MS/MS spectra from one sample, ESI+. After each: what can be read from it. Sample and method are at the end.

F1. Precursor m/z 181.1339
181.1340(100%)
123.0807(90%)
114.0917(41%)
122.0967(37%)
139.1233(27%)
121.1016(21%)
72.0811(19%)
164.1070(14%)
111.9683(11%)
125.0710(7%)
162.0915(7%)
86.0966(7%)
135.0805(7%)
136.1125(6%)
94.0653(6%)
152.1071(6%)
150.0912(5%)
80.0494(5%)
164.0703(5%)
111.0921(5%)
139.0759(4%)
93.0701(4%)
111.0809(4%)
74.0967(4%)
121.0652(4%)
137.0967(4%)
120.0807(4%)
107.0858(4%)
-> The ion is C10H17N2O+. Estimated probability 0.98. Elutes at 170 s.
Peak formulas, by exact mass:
181.1340 = C10H17N2O+ (precursor)
164.1070 = C10H14NO+ (loss of NH3)
152.1071 = C9H14NO+ (loss of CH3N)
150.0912 = C9H12NO+ (loss of CH5N)
139.1233 = C8H15N2+ (loss of C2H2O)
137.0967 = C9H13O+ (loss of CH4N2)
136.1125 = C9H14N+ (loss of CH3NO)
135.0805 = C9H11O+ (loss of CH6N2)
125.0710 = C6H9N2O+ (loss of C4H8)
123.0807 = C8H11O+ (loss of C2H6N2)
122.0967 = C8H12N+ (loss of C2H5NO)
121.1016 = C9H13+ (loss of CH4N2O)
121.0652 = C8H9O+ (loss of C2H8N2)
120.0807 = C8H10N+ (loss of C2H7NO)
114.0917 = C6H12NO+ (loss of C4H5N)
111.0921 = C6H11N2+ (loss of C4H6O)
111.0809 = C7H11O+ (loss of C3H6N2)
107.0858 = C8H11+ (loss of C2H6N2O)
94.0653 = C6H8N+ (loss of C4H9NO)
93.0701 = C7H9+ (loss of C3H8N2O)
86.0966 = C5H12N+ (loss of C5H5NO)
80.0494 = C5H6N+ (loss of C5H11NO)
74.0967 = C4H12N+ (loss of C6H5NO)
72.0811 = C4H10N+ (loss of C6H7NO)

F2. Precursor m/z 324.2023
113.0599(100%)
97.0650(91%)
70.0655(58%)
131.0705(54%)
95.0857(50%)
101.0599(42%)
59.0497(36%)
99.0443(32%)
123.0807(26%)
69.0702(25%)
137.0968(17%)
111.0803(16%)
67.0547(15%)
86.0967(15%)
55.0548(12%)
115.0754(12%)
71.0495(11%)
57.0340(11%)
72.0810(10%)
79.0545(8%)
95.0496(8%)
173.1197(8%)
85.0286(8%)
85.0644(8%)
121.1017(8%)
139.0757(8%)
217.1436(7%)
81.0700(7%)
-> The ion is C14H30NO7+. Estimated probability 0.98. Elutes at 167 s.
Peak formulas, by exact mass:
217.1436 = C11H21O4+ (loss of C3H9NO3)
139.0757 = C8H11O2+ (loss of C6H19NO5)
137.0968 = C9H13O+ (loss of C5H17NO6)
131.0705 = C6H11O3+ (loss of C8H19NO4)
123.0807 = C8H11O+
121.1017 = C9H13+
115.0754 = C6H11O2+
113.0599 = C6H9O2+
111.0803 = C7H11O+
101.0599 = C5H9O2+
99.0443 = C5H7O2+
97.0650 = C6H9O+
95.0857 = C7H11+
95.0496 = C6H7O+
85.0644 = C5H9O+
85.0286 = C4H5O2+
81.0700 = C6H9+
79.0545 = C6H7+
71.0495 = C4H7O+
69.0702 = C5H9+
67.0547 = C5H7+
59.0497 = C3H7O+
57.0340 = C3H5O+
55.0548 = C4H7+

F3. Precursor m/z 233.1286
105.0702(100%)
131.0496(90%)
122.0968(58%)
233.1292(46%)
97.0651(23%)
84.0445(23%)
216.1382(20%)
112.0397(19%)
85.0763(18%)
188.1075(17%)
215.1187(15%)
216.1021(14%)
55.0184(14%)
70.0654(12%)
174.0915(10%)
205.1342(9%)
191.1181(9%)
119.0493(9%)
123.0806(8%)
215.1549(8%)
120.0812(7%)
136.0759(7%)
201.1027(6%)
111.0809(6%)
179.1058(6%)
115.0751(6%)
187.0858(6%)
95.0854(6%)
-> C13H17N2O2+; most likely C13H16N2O2 as [M+H]+. No structure assigned. Estimated probability 0.86. Elutes at 175 s.
Peak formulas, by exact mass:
233.1292 = C13H17N2O2+ (precursor)
216.1021 = C13H14NO2+ (loss of NH3)
215.1187 = C13H15N2O+ (loss of H2O)
205.1342 = C12H17N2O+ (loss of CO)
201.1027 = C12H13N2O+ (loss of CH4O)
191.1181 = C11H15N2O+ (loss of C2H2O)
188.1075 = C12H14NO+ (loss of CH3NO)
174.0915 = C11H12NO+ (loss of C2H5NO)
136.0759 = C8H10NO+ (loss of C5H7NO)
131.0496 = C9H7O+ (loss of C4H10N2O)
123.0806 = C8H11O+ (loss of C5H6N2O)
122.0968 = C8H12N+ (loss of C5H5NO2)
120.0812 = C8H10N+ (loss of C5H7NO2)
119.0493 = C8H7O+ (loss of C5H10N2O)
115.0751 = C6H11O2+ (loss of C7H6N2)
112.0397 = C5H6NO2+ (loss of C8H11N)
111.0809 = C7H11O+ (loss of C6H6N2O)
105.0702 = C8H9+ (loss of C5H8N2O2)
97.0651 = C6H9O+ (loss of C7H8N2O)
95.0854 = C7H11+ (loss of C6H6N2O2)
85.0763 = C4H9N2+ (loss of C9H8O2)
84.0445 = C4H6NO+ (loss of C9H11NO)
70.0654 = C4H8N+ (loss of C9H9NO2)
55.0184 = C3H3O+ (loss of C10H14N2O)

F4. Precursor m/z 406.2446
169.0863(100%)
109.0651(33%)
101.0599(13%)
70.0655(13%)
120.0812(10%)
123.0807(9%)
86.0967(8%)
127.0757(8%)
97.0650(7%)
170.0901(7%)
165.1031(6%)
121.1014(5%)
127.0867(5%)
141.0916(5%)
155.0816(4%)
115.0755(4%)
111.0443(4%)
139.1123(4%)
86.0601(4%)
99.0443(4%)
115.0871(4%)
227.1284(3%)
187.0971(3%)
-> C19H36NO8+; most likely C19H32O8 as [M+NH4]+. No structure assigned. Estimated probability 0.94. Elutes at 169 s.
Peak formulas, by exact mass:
169.0863 = C9H13O3+
141.0916 = C8H13O2+
139.1123 = C9H15O+
127.0757 = C7H11O2+
123.0807 = C8H11O+
121.1014 = C9H13+
115.0755 = C6H11O2+
111.0443 = C6H7O2+
109.0651 = C7H9O+
101.0599 = C5H9O2+
97.0650 = C6H9O+

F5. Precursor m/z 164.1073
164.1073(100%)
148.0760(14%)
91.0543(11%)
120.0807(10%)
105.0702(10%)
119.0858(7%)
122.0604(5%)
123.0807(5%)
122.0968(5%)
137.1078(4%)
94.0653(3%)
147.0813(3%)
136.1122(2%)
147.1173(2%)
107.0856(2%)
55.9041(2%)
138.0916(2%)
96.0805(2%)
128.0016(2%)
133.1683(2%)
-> The ion is C10H14NO+. Estimated probability 1.00. Elutes at 179 s.
Peak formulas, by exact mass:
164.1073 = C10H14NO+ (precursor)
148.0760 = C9H10NO+ (loss of CH4)
147.0813 = C10H11O+ (loss of NH3)
138.0916 = C8H12NO+ (loss of C2H2)
136.1122 = C9H14N+ (loss of CO)
123.0807 = C8H11O+ (loss of C2H3N)
122.0968 = C8H12N+ (loss of C2H2O)
122.0604 = C7H8NO+ (loss of C3H6)
120.0807 = C8H10N+ (loss of C2H4O)
119.0858 = C9H11+ (loss of CH3NO)
107.0856 = C8H11+ (loss of C2H3NO)
105.0702 = C8H9+ (loss of C2H5NO)
96.0805 = C6H10N+ (loss of C4H4O)
94.0653 = C6H8N+ (loss of C4H6O)
91.0543 = C7H7+ (loss of C3H7NO)

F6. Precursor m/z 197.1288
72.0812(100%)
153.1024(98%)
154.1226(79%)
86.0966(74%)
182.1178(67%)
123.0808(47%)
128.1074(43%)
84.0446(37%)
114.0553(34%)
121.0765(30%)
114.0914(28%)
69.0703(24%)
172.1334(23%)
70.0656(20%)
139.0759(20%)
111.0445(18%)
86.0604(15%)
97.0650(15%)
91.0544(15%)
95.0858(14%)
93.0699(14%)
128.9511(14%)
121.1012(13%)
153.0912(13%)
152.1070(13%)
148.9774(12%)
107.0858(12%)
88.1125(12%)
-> Best ion formula, uncertain: C10H17N2O2+. Estimated probability 0.75. Elutes at 161 s.
Peak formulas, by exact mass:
154.1226 = C9H16NO+ (loss of HNCO)
153.1024 = C8H13N2O+ (loss of C2H4O)
153.0912 = C9H13O2+ (loss of CH4N2)
152.1070 = C9H14NO+ (loss of CH3NO)
139.0759 = C8H11O2+ (loss of C2H6N2)
128.1074 = C7H14NO+ (loss of C3H3NO)
123.0808 = C8H11O+ (loss of C2H6N2O)
121.1012 = C9H13+ (loss of CH4N2O2)
121.0765 = C7H9N2+ (loss of C3H8O2)
114.0914 = C6H12NO+ (loss of C4H5NO)
114.0553 = C5H8NO2+ (loss of C5H9N)
111.0445 = C6H7O2+ (loss of C4H10N2)
107.0858 = C8H11+ (loss of C2H6N2O2)
97.0650 = C6H9O+ (loss of C4H8N2O)
95.0858 = C7H11+ (loss of C3H6N2O2)
93.0699 = C7H9+ (loss of C3H8N2O2)
91.0544 = C7H7+ (loss of C3H10N2O2)
88.1125 = C5H14N+ (loss of C5H3NO2)
86.0966 = C5H12N+ (loss of C5H5NO2)
86.0604 = C4H8NO+ (loss of C6H9NO)
84.0446 = C4H6NO+ (loss of C6H11NO)
72.0812 = C4H10N+ (loss of C6H7NO2)
70.0656 = C4H8N+ (loss of C6H9NO2)
69.0703 = C5H9+ (loss of C5H8N2O2)

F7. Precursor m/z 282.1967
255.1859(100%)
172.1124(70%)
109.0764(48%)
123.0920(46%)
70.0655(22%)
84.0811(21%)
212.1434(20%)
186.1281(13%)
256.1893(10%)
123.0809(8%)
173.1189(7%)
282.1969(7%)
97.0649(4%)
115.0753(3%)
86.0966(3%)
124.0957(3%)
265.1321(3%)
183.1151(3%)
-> The ion is C18H24N3+. Estimated probability 0.96. Elutes at 172 s.
Peak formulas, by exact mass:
282.1969 = C18H24N3+ (precursor)
255.1859 = C17H23N2+ (loss of HCN)
212.1434 = C15H18N+ (loss of C3H6N2)
186.1281 = C13H16N+ (loss of C5H8N2)
172.1124 = C12H14N+ (loss of C6H10N2)
123.0920 = C7H11N2+ (loss of C11H13N)
109.0764 = C6H9N2+ (loss of C12H15N)
84.0811 = C5H10N+ (loss of C13H14N2)
70.0655 = C4H8N+

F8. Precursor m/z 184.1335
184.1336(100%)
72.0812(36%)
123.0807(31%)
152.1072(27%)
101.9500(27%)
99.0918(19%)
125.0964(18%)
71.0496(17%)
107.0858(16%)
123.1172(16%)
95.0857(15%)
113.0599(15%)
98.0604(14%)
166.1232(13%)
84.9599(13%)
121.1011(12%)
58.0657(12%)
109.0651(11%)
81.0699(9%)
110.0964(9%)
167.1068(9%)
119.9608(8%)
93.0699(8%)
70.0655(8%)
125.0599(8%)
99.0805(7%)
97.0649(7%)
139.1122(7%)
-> The ion is C10H18NO2+. Estimated probability 1.00. Elutes at 171 s.
Peak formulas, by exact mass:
184.1336 = C10H18NO2+ (precursor)
167.1068 = C10H15O2+ (loss of NH3)
166.1232 = C10H16NO+ (loss of H2O)
152.1072 = C9H14NO+ (loss of CH4O)
139.1122 = C9H15O+ (loss of CH3NO)
125.0964 = C8H13O+ (loss of C2H5NO)
125.0599 = C7H9O2+ (loss of C3H9N)
123.1172 = C9H15+ (loss of CH3NO2)
123.0807 = C8H11O+ (loss of C2H7NO)
121.1011 = C9H13+ (loss of CH5NO2)
113.0599 = C6H9O2+ (loss of C4H9N)
110.0964 = C7H12N+ (loss of C3H6O2)
109.0651 = C7H9O+ (loss of C3H9NO)
107.0858 = C8H11+ (loss of C2H7NO2)
99.0805 = C6H11O+ (loss of C4H7NO)
98.0604 = C5H8NO+ (loss of C5H10O)
97.0649 = C6H9O+ (loss of C4H9NO)
95.0857 = C7H11+ (loss of C3H7NO2)
93.0699 = C7H9+ (loss of C3H9NO2)
81.0699 = C6H9+ (loss of C4H9NO2)
72.0812 = C4H10N+ (loss of C6H8O2)
71.0496 = C4H7O+ (loss of C6H11NO)
70.0655 = C4H8N+ (loss of C6H10O2)
58.0657 = C3H8N+ (loss of C7H10O2)

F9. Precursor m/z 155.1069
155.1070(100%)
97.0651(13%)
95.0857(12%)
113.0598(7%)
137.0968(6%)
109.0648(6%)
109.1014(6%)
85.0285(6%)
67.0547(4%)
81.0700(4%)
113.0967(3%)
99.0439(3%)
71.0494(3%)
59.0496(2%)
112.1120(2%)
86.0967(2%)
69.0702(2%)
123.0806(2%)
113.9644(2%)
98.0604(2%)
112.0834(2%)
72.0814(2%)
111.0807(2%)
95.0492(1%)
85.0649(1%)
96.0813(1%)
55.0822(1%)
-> Formula only (level 4): ion C9H15O2+; adduct uncertain. Elutes at 160 s.
Peak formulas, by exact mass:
155.1070 = C9H15O2+ (precursor)
137.0968 = C9H13O+ (loss of H2O)
123.0806 = C8H11O+ (loss of CH4O)
113.0967 = C7H13O+ (loss of C2H2O)
113.0598 = C6H9O2+ (loss of C3H6)
111.0807 = C7H11O+ (loss of C2H4O)
109.1014 = C8H13+ (loss of CH2O2)
109.0648 = C7H9O+ (loss of C2H6O)
99.0439 = C5H7O2+ (loss of C4H8)
97.0651 = C6H9O+ (loss of C3H6O)
95.0857 = C7H11+ (loss of C2H4O2)
95.0492 = C6H7O+ (loss of C3H8O)
85.0649 = C5H9O+ (loss of C4H6O)
85.0285 = C4H5O2+ (loss of C5H10)
81.0700 = C6H9+ (loss of C3H6O2)
71.0494 = C4H7O+ (loss of C5H8O)
69.0702 = C5H9+ (loss of C4H6O2)
67.0547 = C5H7+ (loss of C4H8O2)
59.0496 = C3H7O+ (loss of C6H8O)

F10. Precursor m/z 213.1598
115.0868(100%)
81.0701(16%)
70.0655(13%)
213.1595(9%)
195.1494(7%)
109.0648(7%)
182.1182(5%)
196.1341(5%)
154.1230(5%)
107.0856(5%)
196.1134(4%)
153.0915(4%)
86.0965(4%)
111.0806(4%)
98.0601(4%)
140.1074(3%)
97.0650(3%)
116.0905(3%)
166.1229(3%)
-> The ion is C11H21N2O2+. Estimated probability 1.00. Elutes at 167 s.
Peak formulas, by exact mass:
213.1595 = C11H21N2O2+ (precursor)
196.1341 = C11H18NO2+ (loss of NH3)
195.1494 = C11H19N2O+ (loss of H2O)
182.1182 = C10H16NO2+ (loss of CH5N)
154.1230 = C9H16NO+ (loss of C2H5NO)
153.0915 = C9H13O2+ (loss of C2H8N2)
115.0868 = C5H11N2O+ (loss of C6H10O)
109.0648 = C7H9O+ (loss of C4H12N2O)
107.0856 = C8H11+ (loss of C3H10N2O2)
81.0701 = C6H9+ (loss of C5H12N2O2)
70.0655 = C4H8N+ (loss of C7H13NO2)

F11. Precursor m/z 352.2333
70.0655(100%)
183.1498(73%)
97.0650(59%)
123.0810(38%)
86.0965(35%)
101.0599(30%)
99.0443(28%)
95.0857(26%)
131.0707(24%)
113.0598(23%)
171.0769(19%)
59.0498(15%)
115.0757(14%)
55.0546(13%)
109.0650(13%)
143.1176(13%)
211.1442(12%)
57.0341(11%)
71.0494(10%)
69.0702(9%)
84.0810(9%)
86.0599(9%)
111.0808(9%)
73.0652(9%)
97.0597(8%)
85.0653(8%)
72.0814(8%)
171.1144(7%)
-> The ion is C16H34NO7+. Estimated probability 0.96. Elutes at 180 s.
Peak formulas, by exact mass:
131.0707 = C6H11O3+
123.0810 = C8H11O+
115.0757 = C6H11O2+
113.0598 = C6H9O2+
111.0808 = C7H11O+
109.0650 = C7H9O+
101.0599 = C5H9O2+
99.0443 = C5H7O2+
97.0650 = C6H9O+
95.0857 = C7H11+
85.0653 = C5H9O+
73.0652 = C4H9O+
71.0494 = C4H7O+
69.0702 = C5H9+
59.0498 = C3H7O+
57.0341 = C3H5O+
55.0546 = C4H7+

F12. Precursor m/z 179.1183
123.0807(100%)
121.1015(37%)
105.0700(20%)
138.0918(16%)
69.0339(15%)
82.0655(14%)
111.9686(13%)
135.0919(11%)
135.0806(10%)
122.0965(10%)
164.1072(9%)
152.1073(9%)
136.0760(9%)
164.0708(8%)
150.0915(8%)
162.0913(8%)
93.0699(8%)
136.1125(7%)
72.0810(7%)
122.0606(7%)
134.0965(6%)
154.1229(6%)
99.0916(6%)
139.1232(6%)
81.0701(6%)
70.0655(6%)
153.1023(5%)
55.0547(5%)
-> The ion is C10H15N2O+. Estimated probability 0.93. Elutes at 159 s.
Peak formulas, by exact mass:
162.0913 = C10H12NO+ (loss of NH3)
153.1023 = C8H13N2O+ (loss of C2H2)
152.1073 = C9H14NO+ (loss of HCN)
150.0915 = C9H12NO+ (loss of CH3N)
138.0918 = C8H12NO+ (loss of C2H3N)
136.1125 = C9H14N+ (loss of HNCO)
136.0760 = C8H10NO+ (loss of C2H5N)
135.0919 = C8H11N2+ (loss of C2H4O)
135.0806 = C9H11O+ (loss of CH4N2)
134.0965 = C9H12N+ (loss of CH3NO)
123.0807 = C8H11O+ (loss of C2H4N2)
122.0965 = C8H12N+ (loss of C2H3NO)
122.0606 = C7H8NO+ (loss of C3H7N)
121.1015 = C9H13+ (loss of CH2N2O)
105.0700 = C8H9+ (loss of C2H6N2O)
99.0916 = C5H11N2+ (loss of C5H4O)
93.0699 = C7H9+ (loss of C3H6N2O)
82.0655 = C5H8N+ (loss of C5H7NO)
81.0701 = C6H9+ (loss of C4H6N2O)
72.0810 = C4H10N+ (loss of C6H5NO)
70.0655 = C4H8N+ (loss of C6H7NO)
69.0339 = C4H5O+ (loss of C6H10N2)
55.0547 = C4H7+ (loss of C6H8N2O)

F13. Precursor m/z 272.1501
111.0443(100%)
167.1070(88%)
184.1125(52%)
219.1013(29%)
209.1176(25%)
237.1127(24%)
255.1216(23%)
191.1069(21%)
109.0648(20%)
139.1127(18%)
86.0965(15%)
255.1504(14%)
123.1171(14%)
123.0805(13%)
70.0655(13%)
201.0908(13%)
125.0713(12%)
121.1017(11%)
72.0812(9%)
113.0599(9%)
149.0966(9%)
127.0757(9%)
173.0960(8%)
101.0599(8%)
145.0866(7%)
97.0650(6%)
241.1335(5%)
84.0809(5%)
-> C13H22NO5+; most likely C13H18O5 as [M+NH4]+. No structure assigned. Estimated probability 0.96. Elutes at 160 s.
Peak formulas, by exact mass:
237.1127 = C13H17O4+ (loss of H2O + NH3)
219.1013 = C13H15O3+ (loss of 2 H2O + NH3)
209.1176 = C12H17O3+ (loss of CH5NO2)
201.0908 = C13H13O2+ (loss of H9NO3)
191.1069 = C12H15O2+ (loss of CH7NO3)
173.0960 = C12H13O+ (loss of CH9NO4)
167.1070 = C10H15O2+ (loss of C3H7NO3)
149.0966 = C10H13O+ (loss of C3H9NO4)
145.0866 = C7H13O3+ (loss of C6H9NO2)
139.1127 = C9H15O+ (loss of C4H7NO4)
127.0757 = C7H11O2+ (loss of C6H11NO3)
123.1171 = C9H15+ (loss of C4H7NO5)
123.0805 = C8H11O+ (loss of C5H11NO4)
121.1017 = C9H13+ (loss of C4H9NO5)
113.0599 = C6H9O2+ (loss of C7H13NO3)
111.0443 = C6H7O2+ (loss of C7H15NO3)
109.0648 = C7H9O+ (loss of C6H13NO4)
101.0599 = C5H9O2+ (loss of C8H13NO3)
97.0650 = C6H9O+ (loss of C7H13NO4)

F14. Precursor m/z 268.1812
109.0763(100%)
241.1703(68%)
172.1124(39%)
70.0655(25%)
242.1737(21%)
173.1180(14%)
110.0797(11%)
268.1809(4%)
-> The ion is C17H22N3+. Estimated probability 0.99. Elutes at 162 s.
Peak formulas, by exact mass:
268.1809 = C17H22N3+ (precursor)
241.1703 = C16H21N2+ (loss of HCN)
172.1124 = C12H14N+ (loss of C5H8N2)
109.0763 = C6H9N2+ (loss of C11H13N)
70.0655 = C4H8N+ (loss of C13H14N2)

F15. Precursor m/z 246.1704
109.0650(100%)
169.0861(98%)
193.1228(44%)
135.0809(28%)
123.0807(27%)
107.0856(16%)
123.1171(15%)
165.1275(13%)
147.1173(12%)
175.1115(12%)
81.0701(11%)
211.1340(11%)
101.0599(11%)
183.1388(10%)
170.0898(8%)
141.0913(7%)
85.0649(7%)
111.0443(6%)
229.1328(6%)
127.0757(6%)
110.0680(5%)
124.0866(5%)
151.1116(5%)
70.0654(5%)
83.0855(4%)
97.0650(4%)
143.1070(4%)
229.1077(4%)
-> C12H24NO4+; most likely C12H20O4 as [M+NH4]+. No structure assigned. Estimated probability 0.97. Elutes at 177 s.
Peak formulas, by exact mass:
211.1340 = C12H19O3+ (loss of H2O + NH3)
193.1228 = C12H17O2+ (loss of 2 H2O + NH3)
183.1388 = C11H19O2+ (loss of CH5NO2)
175.1115 = C12H15O+ (loss of H9NO3)
169.0861 = C9H13O3+ (loss of C3H11NO)
165.1275 = C11H17O+ (loss of CH7NO3)
151.1116 = C10H15O+ (loss of C2H9NO3)
147.1173 = C11H15+ (loss of CH9NO4)
143.1070 = C8H15O2+ (loss of C4H9NO2)
141.0913 = C8H13O2+ (loss of C4H11NO2)
135.0809 = C9H11O+ (loss of C3H13NO3)
127.0757 = C7H11O2+ (loss of C5H13NO2)
123.1171 = C9H15+ (loss of C3H9NO4)
123.0807 = C8H11O+ (loss of C4H13NO3)
111.0443 = C6H7O2+ (loss of C6H17NO2)
109.0650 = C7H9O+ (loss of C5H15NO3)
107.0856 = C8H11+ (loss of C4H13NO4)
101.0599 = C5H9O2+ (loss of C7H15NO2)
97.0650 = C6H9O+ (loss of C6H15NO3)
85.0649 = C5H9O+ (loss of C7H15NO3)
83.0855 = C6H11+ (loss of C6H13NO4)
81.0701 = C6H9+ (loss of C6H15NO4)

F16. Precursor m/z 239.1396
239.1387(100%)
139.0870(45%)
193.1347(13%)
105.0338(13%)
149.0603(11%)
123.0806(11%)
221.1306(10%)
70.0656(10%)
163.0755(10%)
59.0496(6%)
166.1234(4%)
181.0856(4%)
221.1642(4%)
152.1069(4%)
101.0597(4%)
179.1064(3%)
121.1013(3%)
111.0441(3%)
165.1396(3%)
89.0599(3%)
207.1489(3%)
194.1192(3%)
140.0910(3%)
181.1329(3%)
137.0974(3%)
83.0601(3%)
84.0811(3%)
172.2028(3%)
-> C12H19N2O3+; most likely C12H18N2O3 as [M+H]+. No structure assigned. Estimated probability 0.82. Elutes at 167 s.
Peak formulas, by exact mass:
239.1387 = C12H19N2O3+ (precursor)
193.1347 = C11H17N2O+ (loss of CH2O2)
181.0856 = C10H13O3+ (loss of C2H6N2)
179.1064 = C11H15O2+ (loss of CH4N2O)
166.1234 = C10H16NO+ (loss of C2H3NO2)
165.1396 = C10H17N2+ (loss of C2H2O3)
163.0755 = C10H11O2+ (loss of C2H8N2O)
152.1069 = C9H14NO+ (loss of C3H5NO2)
149.0603 = C9H9O2+ (loss of C3H10N2O)
139.0870 = C7H11N2O+ (loss of C5H8O2)
137.0974 = C9H13O+ (loss of C3H6N2O2)
123.0806 = C8H11O+ (loss of C4H8N2O2)
121.1013 = C9H13+ (loss of C3H6N2O3)
111.0441 = C6H7O2+ (loss of C6H12N2O)
105.0338 = C7H5O+ (loss of C5H14N2O2)
101.0597 = C5H9O2+ (loss of C7H10N2O)
84.0811 = C5H10N+ (loss of C7H9NO3)
83.0601 = C4H7N2+ (loss of C8H12O3)
70.0656 = C4H8N+ (loss of C8H11NO3)
59.0496 = C3H7O+ (loss of C9H12N2O2)

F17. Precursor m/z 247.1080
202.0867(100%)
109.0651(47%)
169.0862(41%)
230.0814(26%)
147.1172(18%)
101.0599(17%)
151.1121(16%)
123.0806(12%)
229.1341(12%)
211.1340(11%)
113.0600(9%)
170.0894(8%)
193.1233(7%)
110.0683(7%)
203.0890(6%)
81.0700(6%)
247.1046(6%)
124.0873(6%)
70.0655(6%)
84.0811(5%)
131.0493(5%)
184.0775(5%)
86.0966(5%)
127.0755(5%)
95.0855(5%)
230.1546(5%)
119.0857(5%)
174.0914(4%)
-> The ion is C13H15N2O3+. Estimated probability 1.00. Elutes at 169 s.
Peak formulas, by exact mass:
230.0814 = C13H12NO3+ (loss of NH3)
202.0867 = C12H12NO2+ (loss of CH3NO)
174.0914 = C11H12NO+ (loss of C2H3NO2)
169.0862 = C9H13O3+ (loss of C4H2N2)
151.1121 = C10H15O+ (loss of C3N2O2)
147.1172 = C11H15+ (loss of C2N2O3)
131.0493 = C9H7O+ (loss of C4H8N2O2)
127.0755 = C7H11O2+ (loss of C6H4N2O)
123.0806 = C8H11O+ (loss of C5H4N2O2)
119.0857 = C9H11+ (loss of C4H4N2O3)
113.0600 = C6H9O2+ (loss of C7H6N2O)
109.0651 = C7H9O+ (loss of C6H6N2O2)
101.0599 = C5H9O2+ (loss of C8H6N2O)
95.0855 = C7H11+ (loss of C6H4N2O3)
84.0811 = C5H10N+ (loss of C8H5NO3)
81.0700 = C6H9+ (loss of C7H6N2O3)
70.0655 = C4H8N+ (loss of C9H7NO3)

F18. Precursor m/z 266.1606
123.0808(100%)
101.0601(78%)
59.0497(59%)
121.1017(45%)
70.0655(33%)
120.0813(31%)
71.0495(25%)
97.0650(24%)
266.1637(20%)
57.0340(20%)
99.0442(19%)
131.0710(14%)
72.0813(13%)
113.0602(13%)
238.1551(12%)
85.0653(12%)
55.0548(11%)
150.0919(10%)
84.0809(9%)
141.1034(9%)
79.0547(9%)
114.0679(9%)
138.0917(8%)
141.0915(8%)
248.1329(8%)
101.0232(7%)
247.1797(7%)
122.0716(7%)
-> The ion is C11H24NO6+. Estimated probability 0.99. Elutes at 160 s.
Peak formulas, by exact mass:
150.0919 = C9H12NO+ (loss of C2H12O5)
141.0915 = C8H13O2+ (loss of C3H11NO4)
131.0710 = C6H11O3+ (loss of C5H13NO3)
123.0808 = C8H11O+ (loss of C3H13NO5)
121.1017 = C9H13+ (loss of C2H11NO6)
113.0602 = C6H9O2+ (loss of C5H15NO4)
101.0601 = C5H9O2+ (loss of C6H15NO4)
101.0232 = C4H5O3+ (loss of C7H19NO3)
99.0442 = C5H7O2+ (loss of C6H17NO4)
97.0650 = C6H9O+ (loss of C5H15NO5)
85.0653 = C5H9O+ (loss of C6H15NO5)
79.0547 = C6H7+ (loss of C5H17NO6)
71.0495 = C4H7O+ (loss of C7H17NO5)
59.0497 = C3H7O+
57.0340 = C3H5O+
55.0548 = C4H7+

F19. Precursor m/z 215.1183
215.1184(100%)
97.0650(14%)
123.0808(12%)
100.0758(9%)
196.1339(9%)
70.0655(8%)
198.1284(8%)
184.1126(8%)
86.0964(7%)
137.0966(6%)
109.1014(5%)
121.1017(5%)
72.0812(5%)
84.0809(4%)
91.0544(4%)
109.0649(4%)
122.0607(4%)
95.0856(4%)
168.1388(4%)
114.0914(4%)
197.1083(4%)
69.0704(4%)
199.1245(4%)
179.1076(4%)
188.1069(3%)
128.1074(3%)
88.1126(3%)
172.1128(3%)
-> Best ion formula, uncertain: C13H15N2O+. Estimated probability 0.81. Elutes at 174 s.
Peak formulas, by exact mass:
215.1184 = C13H15N2O+ (precursor)
197.1083 = C13H13N2+ (loss of H2O)
188.1069 = C12H14NO+ (loss of HCN)
172.1128 = C12H14N+ (loss of HNCO)
137.0966 = C9H13O+ (loss of C4H2N2)
123.0808 = C8H11O+ (loss of C5H4N2)
122.0607 = C7H8NO+ (loss of C6H7N)
121.1017 = C9H13+ (loss of C4H2N2O)
109.0649 = C7H9O+ (loss of C6H6N2)
100.0758 = C5H10NO+ (loss of C8H5N)
97.0650 = C6H9O+ (loss of C7H6N2)
95.0856 = C7H11+ (loss of C6H4N2O)
91.0544 = C7H7+ (loss of C6H8N2O)
84.0809 = C5H10N+ (loss of C8H5NO)
72.0812 = C4H10N+ (loss of C9H5NO)
70.0655 = C4H8N+ (loss of C9H7NO)
69.0704 = C5H9+ (loss of C8H6N2O)

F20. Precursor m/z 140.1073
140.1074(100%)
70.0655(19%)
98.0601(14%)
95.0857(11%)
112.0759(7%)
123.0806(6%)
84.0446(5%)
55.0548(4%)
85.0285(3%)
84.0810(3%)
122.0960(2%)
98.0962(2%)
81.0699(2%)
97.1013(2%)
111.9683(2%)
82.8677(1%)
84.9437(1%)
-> The ion is C8H14NO+. Estimated probability 1.00. Elutes at 175 s.
Peak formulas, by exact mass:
140.1074 = C8H14NO+ (precursor)
123.0806 = C8H11O+ (loss of NH3)
122.0960 = C8H12N+ (loss of H2O)
112.0759 = C6H10NO+ (loss of C2H4)
98.0962 = C6H12N+ (loss of C2H2O)
98.0601 = C5H8NO+ (loss of C3H6)
97.1013 = C7H13+ (loss of HNCO)
95.0857 = C7H11+ (loss of CH3NO)
84.0810 = C5H10N+ (loss of C3H4O)
84.0446 = C4H6NO+ (loss of C4H8)
81.0699 = C6H9+ (loss of C2H5NO)
70.0655 = C4H8N+ (loss of C4H6O)
55.0548 = C4H7+ (loss of C4H7NO)

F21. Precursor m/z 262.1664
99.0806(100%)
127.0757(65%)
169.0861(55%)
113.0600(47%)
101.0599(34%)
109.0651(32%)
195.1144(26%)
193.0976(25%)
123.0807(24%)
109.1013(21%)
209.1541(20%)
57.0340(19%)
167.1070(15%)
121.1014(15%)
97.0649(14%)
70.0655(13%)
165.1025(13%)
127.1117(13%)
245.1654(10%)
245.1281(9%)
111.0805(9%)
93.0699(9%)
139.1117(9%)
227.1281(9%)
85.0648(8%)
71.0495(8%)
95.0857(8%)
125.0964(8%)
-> C12H24NO5+; most likely C12H20O5 as [M+NH4]+. No structure assigned. Estimated probability 0.92. Elutes at 171 s.
Peak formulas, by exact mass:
227.1281 = C12H19O4+ (loss of H2O + NH3)
169.0861 = C9H13O3+ (loss of C3H11NO2)
167.1070 = C10H15O2+ (loss of C2H9NO3)
139.1117 = C9H15O+ (loss of C3H9NO4)
127.1117 = C8H15O+ (loss of C4H9NO4)
127.0757 = C7H11O2+ (loss of C5H13NO3)
125.0964 = C8H13O+ (loss of C4H11NO4)
123.0807 = C8H11O+ (loss of C4H13NO4)
121.1014 = C9H13+ (loss of C3H11NO5)
113.0600 = C6H9O2+ (loss of C6H15NO3)
111.0805 = C7H11O+ (loss of C5H13NO4)
109.1013 = C8H13+ (loss of C4H11NO5)
109.0651 = C7H9O+ (loss of C5H15NO4)
101.0599 = C5H9O2+ (loss of C7H15NO3)
99.0806 = C6H11O+ (loss of C6H13NO4)
97.0649 = C6H9O+ (loss of C6H15NO4)
95.0857 = C7H11+ (loss of C5H13NO5)
93.0699 = C7H9+ (loss of C5H15NO5)
85.0648 = C5H9O+ (loss of C7H15NO4)
71.0495 = C4H7O+ (loss of C8H17NO4)
57.0340 = C3H5O+

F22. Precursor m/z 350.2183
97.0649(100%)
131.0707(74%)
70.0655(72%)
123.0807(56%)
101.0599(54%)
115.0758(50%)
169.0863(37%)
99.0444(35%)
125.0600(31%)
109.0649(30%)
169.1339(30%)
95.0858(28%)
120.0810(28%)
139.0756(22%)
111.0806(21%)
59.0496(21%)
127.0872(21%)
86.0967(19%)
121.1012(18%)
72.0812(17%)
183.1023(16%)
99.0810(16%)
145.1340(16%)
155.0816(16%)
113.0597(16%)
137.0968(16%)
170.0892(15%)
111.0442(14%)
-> The ion is C16H32NO7+. Estimated probability 1.00. Elutes at 166 s.
Peak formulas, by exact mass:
183.1023 = C10H15O3+ (loss of C6H17NO4)
169.0863 = C9H13O3+ (loss of C7H19NO4)
139.0756 = C8H11O2+
137.0968 = C9H13O+
131.0707 = C6H11O3+
125.0600 = C7H9O2+
123.0807 = C8H11O+
121.1012 = C9H13+
115.0758 = C6H11O2+
113.0597 = C6H9O2+
111.0806 = C7H11O+
111.0442 = C6H7O2+
109.0649 = C7H9O+
101.0599 = C5H9O2+
99.0810 = C6H11O+
99.0444 = C5H7O2+
97.0649 = C6H9O+
95.0858 = C7H11+
59.0496 = C3H7O+

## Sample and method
Source: Homo sapiens
Instrument: Q Exactive
Run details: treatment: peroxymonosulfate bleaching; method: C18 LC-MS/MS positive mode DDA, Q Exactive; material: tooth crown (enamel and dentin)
Project: phase 3 300 human teeth samples
